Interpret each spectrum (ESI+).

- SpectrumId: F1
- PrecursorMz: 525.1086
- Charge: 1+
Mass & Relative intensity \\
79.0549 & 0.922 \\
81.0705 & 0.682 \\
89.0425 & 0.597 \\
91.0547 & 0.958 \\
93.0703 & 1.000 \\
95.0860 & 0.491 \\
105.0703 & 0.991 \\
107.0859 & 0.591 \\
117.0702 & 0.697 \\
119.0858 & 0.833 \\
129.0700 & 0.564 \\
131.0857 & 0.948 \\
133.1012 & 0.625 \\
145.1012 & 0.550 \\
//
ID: Precursor ion composition C19H25O17+; no structure assigned. RT = 577 s.
Fragment ions: 145.1012: C11H13+ | 133.1012: C10H13+ | 131.0857: C10H11+ | 129.0700: C10H9+ | 119.0858: C9H11+ | 117.0702: C9H9+ | 107.0859: C8H11+ | 105.0703: C8H9+ | 95.0860: C7H11+ | 93.0703: C7H9+ | 91.0547: C7H7+ | 81.0705: C6H9+ | 79.0549: C6H7+

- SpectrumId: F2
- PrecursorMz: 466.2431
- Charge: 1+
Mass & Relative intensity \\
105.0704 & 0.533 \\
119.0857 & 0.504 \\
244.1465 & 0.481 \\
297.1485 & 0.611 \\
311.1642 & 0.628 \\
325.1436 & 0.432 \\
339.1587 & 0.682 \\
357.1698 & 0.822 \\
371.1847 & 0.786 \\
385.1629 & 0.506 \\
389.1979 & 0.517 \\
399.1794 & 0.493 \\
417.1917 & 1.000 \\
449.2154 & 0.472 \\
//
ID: C24H36NO8+; most likely C24H32O8 as [M+NH4]+. No structure assigned. Confidence 0.97. RT = 581 s.
Fragment ions: 417.1917: C23H29O7+ (loss of CH7NO) | 389.1979: C22H29O6+ (loss of C2H7NO2) | 357.1698: C21H25O5+ | 244.1465: C16H20O2+• | 119.0857: C9H11+ | 105.0704: C8H9+

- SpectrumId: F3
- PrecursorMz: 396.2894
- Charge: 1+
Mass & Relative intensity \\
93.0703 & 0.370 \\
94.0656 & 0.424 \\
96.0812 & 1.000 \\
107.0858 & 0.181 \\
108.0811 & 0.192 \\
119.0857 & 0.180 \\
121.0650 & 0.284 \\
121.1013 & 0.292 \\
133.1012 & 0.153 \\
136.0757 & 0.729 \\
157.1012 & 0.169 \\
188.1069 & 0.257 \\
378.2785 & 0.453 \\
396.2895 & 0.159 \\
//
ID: Composition C26H38NO2+; not identified further. Confidence 0.99. RT = 583 s.
Fragment ions: 396.2895: C26H38NO2+ (precursor) | 188.1069: C12H14NO+ | 157.1012: C12H13+ | 136.0757: C8H10NO+ | 133.1012: C10H13+ | 121.1013: C9H13+ | 121.0650: C8H9O+ | 119.0857: C9H11+ | 108.0811: C7H10N+ | 107.0858: C8H11+ | 96.0812: C6H10N+ | 94.0656: C6H8N+ | 93.0703: C7H9+

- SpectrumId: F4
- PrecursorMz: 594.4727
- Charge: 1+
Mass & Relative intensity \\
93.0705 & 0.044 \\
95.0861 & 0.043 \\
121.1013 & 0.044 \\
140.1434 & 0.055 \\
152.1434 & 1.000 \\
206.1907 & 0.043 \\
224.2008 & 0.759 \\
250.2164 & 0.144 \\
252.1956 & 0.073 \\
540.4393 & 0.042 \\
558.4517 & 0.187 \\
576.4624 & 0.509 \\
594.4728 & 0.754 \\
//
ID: Composition C35H64NO6+; not identified further. Confidence 0.98. RT = 584 s.
Fragment ions: 594.4728: C35H64NO6+ (precursor) | 576.4624: C35H62NO5+ (loss of H2O) | 558.4517: C35H60NO4+ (loss of 2 H2O) | 252.1956: C15H26NO2+ | 250.2164: C16H28NO+ | 224.2008: C14H26NO+ | 206.1907: C14H24N+ | 152.1434: C10H18N+ | 140.1434: C9H18N+ | 121.1013: C9H13+ | 95.0861: C7H11+ | 93.0705: C7H9+

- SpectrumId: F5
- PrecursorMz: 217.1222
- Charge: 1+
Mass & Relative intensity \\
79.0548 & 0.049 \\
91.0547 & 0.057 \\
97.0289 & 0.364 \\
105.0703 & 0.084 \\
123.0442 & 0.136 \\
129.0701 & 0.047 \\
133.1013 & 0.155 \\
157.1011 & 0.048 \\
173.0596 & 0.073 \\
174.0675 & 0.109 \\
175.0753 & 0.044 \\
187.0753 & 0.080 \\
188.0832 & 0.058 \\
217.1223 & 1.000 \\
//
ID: Composition C14H17O2+; not identified further. Confidence 1.00. RT = 584 s.
Fragment ions: 217.1223: C14H17O2+ (precursor) | 188.0832: C12H12O2+• | 187.0753: C12H11O2+ (loss of C2H6) | 175.0753: C11H11O2+ (loss of C3H6) | 174.0675: C11H10O2+• | 173.0596: C11H9O2+ (loss of C3H8) | 157.1011: C12H13+ (loss of C2H4O2) | 133.1013: C10H13+ (loss of C4H4O2) | 129.0701: C10H9+ (loss of C4H8O2) | 123.0442: C7H7O2+ (loss of C7H10) | 105.0703: C8H9+ | 97.0289: C5H5O2+ | 91.0547: C7H7+ | 79.0548: C6H7+

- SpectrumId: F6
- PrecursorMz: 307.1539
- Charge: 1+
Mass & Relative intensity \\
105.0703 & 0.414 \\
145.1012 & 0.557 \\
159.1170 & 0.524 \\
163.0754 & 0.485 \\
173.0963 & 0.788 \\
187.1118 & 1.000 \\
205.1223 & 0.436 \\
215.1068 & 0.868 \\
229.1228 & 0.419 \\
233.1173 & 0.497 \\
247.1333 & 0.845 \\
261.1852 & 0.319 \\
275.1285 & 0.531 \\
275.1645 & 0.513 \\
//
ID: Composition C17H23O5+; not identified further. Confidence 1.00. RT = 587 s.
Fragment ions: 275.1285: C16H19O4+ (loss of CH4O) | 247.1333: C15H19O3+ (loss of C2H4O2) | 233.1173: C14H17O3+ (loss of C3H6O2) | 229.1228: C15H17O2+ (loss of C2H6O3) | 215.1068: C14H15O2+ (loss of C3H8O3) | 205.1223: C13H17O2+ | 187.1118: C13H15O+ | 173.0963: C12H13O+ | 163.0754: C10H11O2+ | 159.1170: C12H15+ | 145.1012: C11H13+ | 105.0703: C8H9+

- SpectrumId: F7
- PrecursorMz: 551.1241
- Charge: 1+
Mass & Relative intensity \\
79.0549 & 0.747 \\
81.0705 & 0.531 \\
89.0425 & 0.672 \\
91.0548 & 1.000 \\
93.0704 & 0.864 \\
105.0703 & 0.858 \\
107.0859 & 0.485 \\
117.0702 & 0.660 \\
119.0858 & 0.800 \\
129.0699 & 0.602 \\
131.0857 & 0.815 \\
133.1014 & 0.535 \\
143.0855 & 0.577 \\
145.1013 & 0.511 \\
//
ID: Precursor ion composition C21H27O17+; no structure assigned. RT = 590 s.
Fragment ions: 145.1013: C11H13+ | 143.0855: C11H11+ | 133.1014: C10H13+ | 131.0857: C10H11+ | 129.0699: C10H9+ | 119.0858: C9H11+ | 117.0702: C9H9+ | 107.0859: C8H11+ | 105.0703: C8H9+ | 93.0704: C7H9+ | 91.0548: C7H7+ | 81.0705: C6H9+ | 79.0549: C6H7+

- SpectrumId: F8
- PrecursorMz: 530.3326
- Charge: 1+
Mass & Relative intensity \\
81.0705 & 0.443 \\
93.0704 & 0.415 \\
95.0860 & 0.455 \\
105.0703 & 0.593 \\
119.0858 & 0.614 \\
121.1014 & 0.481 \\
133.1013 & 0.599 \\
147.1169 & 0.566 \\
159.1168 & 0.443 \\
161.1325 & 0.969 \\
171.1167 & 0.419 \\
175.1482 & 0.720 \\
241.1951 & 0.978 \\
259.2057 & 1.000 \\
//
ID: C27H48NO9+; most likely C27H44O9 as [M+NH4]+. No structure assigned. Confidence 0.97. RT = 591 s.
Fragment ions: 259.2057: C18H27O+ | 241.1951: C18H25+ | 175.1482: C13H19+ | 171.1167: C13H15+ | 161.1325: C12H17+ | 159.1168: C12H15+ | 147.1169: C11H15+ | 133.1013: C10H13+ | 121.1014: C9H13+ | 119.0858: C9H11+ | 105.0703: C8H9+ | 95.0860: C7H11+ | 93.0704: C7H9+ | 81.0705: C6H9+

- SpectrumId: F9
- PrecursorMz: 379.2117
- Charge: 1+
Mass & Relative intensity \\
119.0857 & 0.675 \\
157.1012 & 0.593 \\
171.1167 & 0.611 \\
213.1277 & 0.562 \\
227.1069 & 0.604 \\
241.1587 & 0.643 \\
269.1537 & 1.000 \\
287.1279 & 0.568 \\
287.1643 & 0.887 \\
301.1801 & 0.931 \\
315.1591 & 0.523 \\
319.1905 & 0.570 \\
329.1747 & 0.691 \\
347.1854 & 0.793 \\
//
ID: Composition C21H31O6+; not identified further. Confidence 1.00. RT = 592 s.
Fragment ions: 347.1854: C20H27O5+ (loss of CH4O) | 329.1747: C20H25O4+ (loss of CH6O2) | 319.1905: C19H27O4+ (loss of C2H4O2) | 315.1591: C19H23O4+ (loss of C2H8O2) | 301.1801: C19H25O3+ (loss of C2H6O3) | 287.1643: C18H23O3+ (loss of C3H8O3) | 269.1537: C18H21O2+ | 241.1587: C17H21O+ | 213.1277: C15H17O+ | 171.1167: C13H15+ | 157.1012: C12H13+ | 119.0857: C9H11+

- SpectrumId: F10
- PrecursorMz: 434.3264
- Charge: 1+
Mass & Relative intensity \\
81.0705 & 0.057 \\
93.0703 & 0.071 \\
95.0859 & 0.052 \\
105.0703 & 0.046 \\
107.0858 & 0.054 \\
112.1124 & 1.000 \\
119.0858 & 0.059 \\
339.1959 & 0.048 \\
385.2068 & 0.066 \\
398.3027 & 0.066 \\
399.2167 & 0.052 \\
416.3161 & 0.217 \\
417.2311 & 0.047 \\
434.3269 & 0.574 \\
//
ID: Composition C26H44NO4+; not identified further. Confidence 0.99. RT = 593 s.
Fragment ions: 434.3269: C26H44NO4+ (precursor) | 416.3161: C26H42NO3+ (loss of H2O) | 119.0858: C9H11+ | 112.1124: C7H14N+ | 107.0858: C8H11+ | 105.0703: C8H9+ | 95.0859: C7H11+ | 93.0703: C7H9+ | 81.0705: C6H9+

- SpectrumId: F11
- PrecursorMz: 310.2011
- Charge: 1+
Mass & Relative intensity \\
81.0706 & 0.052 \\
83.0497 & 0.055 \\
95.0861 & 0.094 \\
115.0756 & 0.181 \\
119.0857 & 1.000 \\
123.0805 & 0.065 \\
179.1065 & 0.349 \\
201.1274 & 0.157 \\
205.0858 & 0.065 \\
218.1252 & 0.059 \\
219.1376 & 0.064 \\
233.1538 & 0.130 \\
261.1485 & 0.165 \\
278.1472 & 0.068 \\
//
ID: C17H28NO4+; most likely C17H24O4 as [M+NH4]+. No structure assigned. Confidence 0.92. RT = 599 s.
Candidates for C17H24O4 [M+NH4]+, with the chance of each: COC(=O)C12CCCC1(C(=O)OC)C1CCC2C1=C(C)C, p=0.06 | COC(=O)C1=CC=C2C(C)(C)CCCC2(C)C1C(=O)OC, p=0.05 | COC(=O)C1(C(=O)OC)C=C2C3C(CCCCC31)C2(C)C, p=0.05 | none of these, p=0.84
Fragment ions: 261.1485: C16H21O3+ (loss of CH7NO) | 233.1538: C15H21O2+ (loss of C2H7NO2) | 219.1376: C14H19O2+ (loss of C3H9NO2) | 201.1274: C14H17O+ | 179.1065: C11H15O2+ | 123.0805: C8H11O+ | 119.0857: C9H11+ | 115.0756: C6H11O2+ | 95.0861: C7H11+ | 83.0497: C5H7O+ | 81.0706: C6H9+

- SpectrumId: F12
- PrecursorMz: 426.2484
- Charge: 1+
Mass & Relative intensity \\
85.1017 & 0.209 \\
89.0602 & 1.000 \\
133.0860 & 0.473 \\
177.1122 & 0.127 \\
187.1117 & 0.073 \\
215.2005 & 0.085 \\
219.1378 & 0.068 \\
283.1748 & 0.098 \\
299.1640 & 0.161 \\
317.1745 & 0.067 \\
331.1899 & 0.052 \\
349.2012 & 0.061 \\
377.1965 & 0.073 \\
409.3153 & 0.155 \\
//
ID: C22H36NO7+; most likely C22H32O7 as [M+NH4]+. No structure assigned. Confidence 0.96. RT = 600 s.
Fragment ions: 377.1965: C21H29O6+ (loss of CH7NO) | 349.2012: C20H29O5+ (loss of C2H7NO2) | 219.1378: C14H19O2+ | 215.2005: C13H27O2+ | 187.1117: C13H15O+ | 177.1122: C8H17O4+ | 133.0860: C6H13O3+ | 89.0602: C4H9O2+ | 85.1017: C6H13+

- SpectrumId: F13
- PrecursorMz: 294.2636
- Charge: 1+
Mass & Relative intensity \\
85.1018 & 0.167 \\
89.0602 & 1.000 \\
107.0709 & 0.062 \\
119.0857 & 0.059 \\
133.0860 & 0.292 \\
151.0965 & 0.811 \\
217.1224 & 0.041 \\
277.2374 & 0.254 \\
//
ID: C15H36NO4+; most likely C15H32O4 as [M+NH4]+. No structure assigned. Class: Organooxygen compounds. Confidence 0.97. RT = 601 s.
Candidates for C15H32O4 [M+NH4]+, with the chance of each: 2-[2-(2-nonoxyethoxy)ethoxy]ethanol, CCCCCCCCCOCCOCCOCCO, p=0.45 | 2-[2-[2-(7-methyloctoxy)ethoxy]ethoxy]ethanol, CC(C)CCCCCCOCCOCCOCCO, p=0.04 | none of these, p=0.51
Fragment ions: 277.2374: C15H33O4+ (loss of NH3) | 151.0965: C6H15O4+ | 119.0857: C9H11+ | 107.0709: C4H11O3+ | 85.1018: C6H13+

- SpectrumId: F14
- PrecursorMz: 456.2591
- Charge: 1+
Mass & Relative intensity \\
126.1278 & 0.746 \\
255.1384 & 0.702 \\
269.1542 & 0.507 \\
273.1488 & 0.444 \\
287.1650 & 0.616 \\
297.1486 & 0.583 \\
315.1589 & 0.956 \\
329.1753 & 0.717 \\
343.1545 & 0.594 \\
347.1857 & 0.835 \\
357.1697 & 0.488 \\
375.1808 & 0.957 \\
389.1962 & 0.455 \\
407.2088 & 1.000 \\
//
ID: Composition C23H38NO8+; not identified further. Confidence 0.98. RT = 602 s.
Fragment ions: 407.2088: C22H31O7+ (loss of CH7NO) | 389.1962: C22H29O6+ (loss of CH9NO2) | 375.1808: C21H27O6+ (loss of C2H11NO2) | 357.1697: C21H25O5+ (loss of C2H13NO3) | 347.1857: C20H27O5+ | 343.1545: C20H23O5+ | 329.1753: C20H25O4+

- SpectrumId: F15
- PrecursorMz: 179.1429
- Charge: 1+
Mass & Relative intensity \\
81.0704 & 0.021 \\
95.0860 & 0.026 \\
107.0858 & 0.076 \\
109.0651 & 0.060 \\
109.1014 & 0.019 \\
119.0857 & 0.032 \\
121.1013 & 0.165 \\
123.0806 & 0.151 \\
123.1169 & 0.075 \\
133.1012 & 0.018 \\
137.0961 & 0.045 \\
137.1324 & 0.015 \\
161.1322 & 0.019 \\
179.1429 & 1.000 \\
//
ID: C12H19O+; most likely C12H18O as [M+H]+. No structure assigned. Confidence 0.78. RT = 602 s.
Fragment ions: 179.1429: C12H19O+ (precursor) | 161.1322: C12H17+ (loss of H2O) | 137.1324: C10H17+ (loss of C2H2O) | 137.0961: C9H13O+ (loss of C3H6) | 133.1012: C10H13+ (loss of C2H6O) | 123.1169: C9H15+ (loss of C3H4O) | 123.0806: C8H11O+ (loss of C4H8) | 121.1013: C9H13+ (loss of C3H6O) | 119.0857: C9H11+ (loss of C3H8O) | 109.1014: C8H13+ (loss of C4H6O) | 109.0651: C7H9O+ (loss of C5H10) | 107.0858: C8H11+ (loss of C4H8O) | 95.0860: C7H11+ (loss of C5H8O) | 81.0704: C6H9+ (loss of C6H10O)

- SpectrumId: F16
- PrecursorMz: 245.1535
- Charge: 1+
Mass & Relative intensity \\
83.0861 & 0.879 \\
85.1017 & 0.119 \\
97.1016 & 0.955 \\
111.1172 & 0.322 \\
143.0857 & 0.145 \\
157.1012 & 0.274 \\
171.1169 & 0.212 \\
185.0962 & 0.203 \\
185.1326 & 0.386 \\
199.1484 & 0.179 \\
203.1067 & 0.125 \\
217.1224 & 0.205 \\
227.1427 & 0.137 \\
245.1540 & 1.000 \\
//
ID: Composition C16H21O2+; not identified further. Confidence 1.00. RT = 606 s.
Fragment ions: 245.1540: C16H21O2+ (precursor) | 217.1224: C14H17O2+ (loss of C2H4) | 203.1067: C13H15O2+ (loss of C3H6) | 199.1484: C15H19+ (loss of CH2O2) | 185.1326: C14H17+ (loss of C2H4O2) | 185.0962: C13H13O+ (loss of C3H8O) | 171.1169: C13H15+ (loss of C3H6O2) | 157.1012: C12H13+ (loss of C4H8O2) | 143.0857: C11H11+ | 111.1172: C8H15+ | 97.1016: C7H13+ | 85.1017: C6H13+ | 83.0861: C6H11+

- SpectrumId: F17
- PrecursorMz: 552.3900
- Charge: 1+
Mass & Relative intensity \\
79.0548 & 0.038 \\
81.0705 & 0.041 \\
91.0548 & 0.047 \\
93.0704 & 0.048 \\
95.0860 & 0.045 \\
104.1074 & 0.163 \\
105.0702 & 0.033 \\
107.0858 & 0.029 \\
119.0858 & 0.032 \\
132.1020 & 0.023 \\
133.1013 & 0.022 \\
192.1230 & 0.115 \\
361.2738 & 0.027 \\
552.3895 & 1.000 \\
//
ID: Composition C31H54NO7+; not identified further. Confidence 0.97. RT = 609 s.
Fragment ions: 552.3895: C31H54NO7+ (precursor) | 361.2738: C23H37O3+ | 192.1230: C8H18NO4+ | 133.1013: C10H13+ | 132.1020: C6H14NO2+ | 119.0858: C9H11+ | 107.0858: C8H11+ | 105.0702: C8H9+ | 104.1074: C5H14NO+ | 95.0860: C7H11+ | 93.0704: C7H9+ | 91.0548: C7H7+ | 81.0705: C6H9+ | 79.0548: C6H7+

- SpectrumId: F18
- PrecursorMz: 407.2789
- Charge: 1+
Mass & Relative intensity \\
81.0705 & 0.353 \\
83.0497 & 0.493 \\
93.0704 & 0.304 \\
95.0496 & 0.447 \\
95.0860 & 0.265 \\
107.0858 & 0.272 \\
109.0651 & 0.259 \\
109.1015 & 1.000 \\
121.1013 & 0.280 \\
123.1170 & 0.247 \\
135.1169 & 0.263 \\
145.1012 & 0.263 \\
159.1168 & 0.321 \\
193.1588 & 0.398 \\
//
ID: Composition C24H39O5+; not identified further. Confidence 1.00. RT = 613 s.
Fragment ions: 193.1588: C13H21O+ | 159.1168: C12H15+ | 145.1012: C11H13+ | 135.1169: C10H15+ | 123.1170: C9H15+ | 121.1013: C9H13+ | 109.1015: C8H13+ | 109.0651: C7H9O+ | 107.0858: C8H11+ | 95.0860: C7H11+ | 95.0496: C6H7O+ | 93.0704: C7H9+ | 83.0497: C5H7O+ | 81.0705: C6H9+

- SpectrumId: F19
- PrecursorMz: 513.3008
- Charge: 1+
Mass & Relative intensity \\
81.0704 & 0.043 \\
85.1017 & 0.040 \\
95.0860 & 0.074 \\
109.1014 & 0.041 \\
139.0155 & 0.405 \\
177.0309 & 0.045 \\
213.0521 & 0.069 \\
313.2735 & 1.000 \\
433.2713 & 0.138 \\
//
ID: Unassigned. RT = 614 s

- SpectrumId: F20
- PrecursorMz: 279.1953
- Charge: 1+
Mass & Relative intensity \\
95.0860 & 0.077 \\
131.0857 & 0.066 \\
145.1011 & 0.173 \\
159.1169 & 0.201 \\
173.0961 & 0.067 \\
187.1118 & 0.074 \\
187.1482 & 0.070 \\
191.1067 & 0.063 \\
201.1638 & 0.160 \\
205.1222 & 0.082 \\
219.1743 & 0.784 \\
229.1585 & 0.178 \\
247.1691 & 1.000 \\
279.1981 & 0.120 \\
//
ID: Composition C17H27O3+; not identified further. Confidence 1.00. RT = 615 s.
Fragment ions: 279.1981: C17H27O3+ (precursor) | 247.1691: C16H23O2+ (loss of CH4O) | 229.1585: C16H21O+ (loss of CH6O2) | 219.1743: C15H23O+ (loss of C2H4O2) | 205.1222: C13H17O2+ (loss of C4H10O) | 201.1638: C15H21+ (loss of C2H6O3) | 191.1067: C12H15O2+ (loss of C5H12O) | 187.1482: C14H19+ (loss of C3H8O3) | 159.1169: C12H15+ | 145.1011: C11H13+ | 131.0857: C10H11+ | 95.0860: C7H11+

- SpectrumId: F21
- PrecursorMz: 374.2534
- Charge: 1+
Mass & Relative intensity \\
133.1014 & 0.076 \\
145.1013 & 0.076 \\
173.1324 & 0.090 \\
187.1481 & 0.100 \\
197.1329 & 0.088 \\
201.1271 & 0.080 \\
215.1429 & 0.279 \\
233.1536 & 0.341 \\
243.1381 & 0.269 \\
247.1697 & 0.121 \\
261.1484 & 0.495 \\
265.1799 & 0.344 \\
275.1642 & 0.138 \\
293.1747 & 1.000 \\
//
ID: C19H36NO6+; most likely C19H32O6 as [M+NH4]+. No structure assigned. Confidence 0.98. RT = 616 s.
Fragment ions: 293.1747: C17H25O4+ (loss of C2H11NO2) | 275.1642: C17H23O3+ (loss of C2H13NO3) | 265.1799: C16H25O3+ | 261.1484: C16H21O3+ | 247.1697: C16H23O2+ | 243.1381: C16H19O2+ | 201.1271: C14H17O+ | 197.1329: C15H17+ | 187.1481: C14H19+ | 173.1324: C13H17+ | 145.1013: C11H13+ | 133.1014: C10H13+

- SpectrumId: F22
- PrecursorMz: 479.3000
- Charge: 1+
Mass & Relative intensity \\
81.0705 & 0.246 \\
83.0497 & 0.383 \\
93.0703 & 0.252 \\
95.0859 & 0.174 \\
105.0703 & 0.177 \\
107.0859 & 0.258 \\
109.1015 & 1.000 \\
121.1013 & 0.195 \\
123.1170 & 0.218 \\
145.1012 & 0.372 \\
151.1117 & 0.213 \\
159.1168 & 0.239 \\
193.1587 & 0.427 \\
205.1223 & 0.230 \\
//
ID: Composition C27H43O7+; not identified further. Confidence 1.00. RT = 617 s.
Fragment ions: 205.1223: C13H17O2+ | 193.1587: C13H21O+ | 159.1168: C12H15+ | 151.1117: C10H15O+ | 145.1012: C11H13+ | 123.1170: C9H15+ | 121.1013: C9H13+ | 109.1015: C8H13+ | 107.0859: C8H11+ | 105.0703: C8H9+ | 95.0859: C7H11+ | 93.0703: C7H9+ | 83.0497: C5H7O+ | 81.0705: C6H9+

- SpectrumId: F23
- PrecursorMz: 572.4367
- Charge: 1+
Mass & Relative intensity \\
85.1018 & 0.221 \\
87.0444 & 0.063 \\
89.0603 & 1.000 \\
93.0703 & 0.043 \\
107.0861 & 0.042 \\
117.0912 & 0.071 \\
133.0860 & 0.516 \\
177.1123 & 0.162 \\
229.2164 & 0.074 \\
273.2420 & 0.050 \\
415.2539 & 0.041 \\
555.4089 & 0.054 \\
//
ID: C28H62NO10+; most likely C28H58O10 as [M+NH4]+. No structure assigned. Confidence 0.94. RT = 617 s.
Candidates for C28H58O10 [M+NH4]+, with the chance of each: CCCCCCCCCCOCCOCCOCCOCCOCCOCCOCCOCCOCCO, p=0.46 | CC(C)CCCCCCCOCCOCCOCCOCCOCCOCCOCCOCCOCCO, p=0.05 | none of these, p=0.49
Fragment ions: 415.2539: C18H39O10+ | 229.2164: C14H29O2+ | 177.1123: C8H17O4+ | 133.0860: C6H13O3+ | 117.0912: C6H13O2+ | 107.0861: C8H11+ | 93.0703: C7H9+ | 89.0603: C4H9O2+ | 87.0444: C4H7O2+ | 85.1018: C6H13+

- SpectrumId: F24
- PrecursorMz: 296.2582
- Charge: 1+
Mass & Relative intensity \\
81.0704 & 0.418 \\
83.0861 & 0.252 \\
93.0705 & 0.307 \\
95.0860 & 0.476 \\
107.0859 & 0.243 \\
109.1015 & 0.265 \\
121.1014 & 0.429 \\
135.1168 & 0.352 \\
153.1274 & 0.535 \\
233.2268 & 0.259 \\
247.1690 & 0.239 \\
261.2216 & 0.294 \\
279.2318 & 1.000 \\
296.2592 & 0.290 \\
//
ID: Composition C18H34NO2+; not identified further. Confidence 1.00. RT = 618 s.
Fragment ions: 296.2592: C18H34NO2+ (precursor) | 279.2318: C18H31O2+ (loss of NH3) | 261.2216: C18H29O+ (loss of H2O + NH3) | 233.2268: C17H29+ (loss of CH5NO2) | 153.1274: C10H17O+ | 135.1168: C10H15+ | 121.1014: C9H13+ | 109.1015: C8H13+ | 107.0859: C8H11+ | 95.0860: C7H11+ | 93.0705: C7H9+ | 83.0861: C6H11+ | 81.0704: C6H9+

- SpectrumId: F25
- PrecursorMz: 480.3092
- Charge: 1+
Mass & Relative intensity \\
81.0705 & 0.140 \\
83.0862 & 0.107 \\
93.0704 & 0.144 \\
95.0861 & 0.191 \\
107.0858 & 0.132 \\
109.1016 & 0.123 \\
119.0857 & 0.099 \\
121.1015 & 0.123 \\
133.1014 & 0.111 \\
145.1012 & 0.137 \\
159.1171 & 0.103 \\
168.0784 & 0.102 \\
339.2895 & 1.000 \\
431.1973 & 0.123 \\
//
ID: lysophosphatidylethanolamine; LPE 18:1; C23H46NO7P; [M+H]+. Double-bond position and branching are not determined. RT = 619 s.
Fragment ions: 339.2895: C21H39O3+ | 168.0784: C5H15NO3P+ | 159.1171: C12H15+ | 145.1012: C11H13+ | 133.1014: C10H13+ | 121.1015: C9H13+ | 119.0857: C9H11+ | 109.1016: C8H13+ | 107.0858: C8H11+ | 95.0861: C7H11+ | 93.0704: C7H9+ | 83.0862: C6H11+ | 81.0705: C6H9+

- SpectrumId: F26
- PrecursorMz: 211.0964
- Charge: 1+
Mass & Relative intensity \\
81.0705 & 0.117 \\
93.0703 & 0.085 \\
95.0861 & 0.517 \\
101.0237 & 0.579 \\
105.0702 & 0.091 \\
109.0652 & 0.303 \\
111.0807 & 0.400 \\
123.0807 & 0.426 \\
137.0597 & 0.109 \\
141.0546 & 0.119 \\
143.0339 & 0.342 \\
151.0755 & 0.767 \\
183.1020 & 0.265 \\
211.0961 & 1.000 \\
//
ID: Composition C11H15O4+; not identified further. Confidence 1.00. RT = 620 s.
Fragment ions: 211.0961: C11H15O4+ (precursor) | 183.1020: C10H15O3+ (loss of CO) | 151.0755: C9H11O2+ (loss of C2H4O2) | 143.0339: C6H7O4+ (loss of C5H8) | 141.0546: C7H9O3+ (loss of C4H6O) | 137.0597: C8H9O2+ (loss of C3H6O2) | 123.0807: C8H11O+ (loss of C3H4O3) | 111.0807: C7H11O+ | 109.0652: C7H9O+ | 105.0702: C8H9+ | 101.0237: C4H5O3+ | 95.0861: C7H11+ | 93.0703: C7H9+ | 81.0705: C6H9+

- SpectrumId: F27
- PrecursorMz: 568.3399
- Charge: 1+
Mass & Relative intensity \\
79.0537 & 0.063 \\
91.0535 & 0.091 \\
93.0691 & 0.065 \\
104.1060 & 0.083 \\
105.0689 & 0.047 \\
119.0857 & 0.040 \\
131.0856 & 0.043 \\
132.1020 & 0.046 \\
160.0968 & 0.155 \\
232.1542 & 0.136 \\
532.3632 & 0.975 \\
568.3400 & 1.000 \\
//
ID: Unknown. RT = 623 s

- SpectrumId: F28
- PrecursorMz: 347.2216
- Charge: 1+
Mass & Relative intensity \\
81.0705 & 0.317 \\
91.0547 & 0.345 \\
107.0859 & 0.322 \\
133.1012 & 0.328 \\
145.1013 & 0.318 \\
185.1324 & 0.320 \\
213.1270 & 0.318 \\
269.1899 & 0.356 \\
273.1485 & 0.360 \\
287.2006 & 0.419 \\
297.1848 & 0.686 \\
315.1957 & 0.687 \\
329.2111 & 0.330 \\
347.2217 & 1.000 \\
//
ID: Composition C21H31O4+; not identified further. Class: Prenol lipids. Confidence 1.00. RT = 624 s.
Fragment ions: 347.2217: C21H31O4+ (precursor) | 329.2111: C21H29O3+ (loss of H2O) | 315.1957: C20H27O3+ (loss of CH4O) | 297.1848: C20H25O2+ (loss of CH6O2) | 287.2006: C19H27O2+ (loss of C2H4O2) | 273.1485: C17H21O3+ (loss of C4H10O) | 269.1899: C19H25O+ (loss of C2H6O3) | 213.1270: C15H17O+ | 185.1324: C14H17+ | 145.1013: C11H13+ | 133.1012: C10H13+ | 107.0859: C8H11+ | 91.0547: C7H7+ | 81.0705: C6H9+

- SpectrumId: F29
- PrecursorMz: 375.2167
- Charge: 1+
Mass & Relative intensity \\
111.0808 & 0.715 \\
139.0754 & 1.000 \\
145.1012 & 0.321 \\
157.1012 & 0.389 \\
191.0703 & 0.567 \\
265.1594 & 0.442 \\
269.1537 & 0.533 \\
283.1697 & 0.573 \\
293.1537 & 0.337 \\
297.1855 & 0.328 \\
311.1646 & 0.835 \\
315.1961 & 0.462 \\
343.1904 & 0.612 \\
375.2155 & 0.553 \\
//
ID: Composition C22H31O5+; not identified further. Confidence 1.00. RT = 626 s.
Fragment ions: 375.2155: C22H31O5+ (precursor) | 343.1904: C21H27O4+ (loss of CH4O) | 315.1961: C20H27O3+ (loss of C2H4O2) | 311.1646: C20H23O3+ (loss of C2H8O2) | 297.1855: C20H25O2+ (loss of C2H6O3) | 293.1537: C20H21O2+ (loss of C2H10O3) | 283.1697: C19H23O2+ (loss of C3H8O3) | 269.1537: C18H21O2+ | 265.1594: C19H21O+ | 191.0703: C11H11O3+ | 157.1012: C12H13+ | 145.1012: C11H13+ | 139.0754: C8H11O2+ | 111.0808: C7H11O+

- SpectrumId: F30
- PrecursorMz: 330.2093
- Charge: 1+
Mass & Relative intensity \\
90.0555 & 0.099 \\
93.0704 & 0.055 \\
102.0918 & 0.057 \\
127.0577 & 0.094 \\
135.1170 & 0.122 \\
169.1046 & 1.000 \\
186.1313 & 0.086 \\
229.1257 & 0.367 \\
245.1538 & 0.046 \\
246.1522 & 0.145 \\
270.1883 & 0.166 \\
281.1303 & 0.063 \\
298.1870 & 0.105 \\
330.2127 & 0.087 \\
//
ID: C17H32NO3S+; most likely C17H31NO3S as [M+H]+. No structure assigned. Confidence 0.92. RT = 627 s.
Fragment ions: 330.2127: C17H32NO3S+ (precursor) | 246.1522: C12H24NO2S+ (loss of C5H8O) | 229.1257: C12H21O2S+ | 186.1313: C10H20NS+ | 169.1046: C10H17S+ | 135.1170: C10H15+ | 127.0577: C7H11S+ | 102.0918: C5H12NO+ | 93.0704: C7H9+ | 90.0555: C3H8NO2+

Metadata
Source given for the study: environmental samples
Mass spectrometer: Q Exactive
Setting: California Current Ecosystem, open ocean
Material: seawater dissolved organic matter
Extract: solid-phase extraction, PPL cartridge
Title: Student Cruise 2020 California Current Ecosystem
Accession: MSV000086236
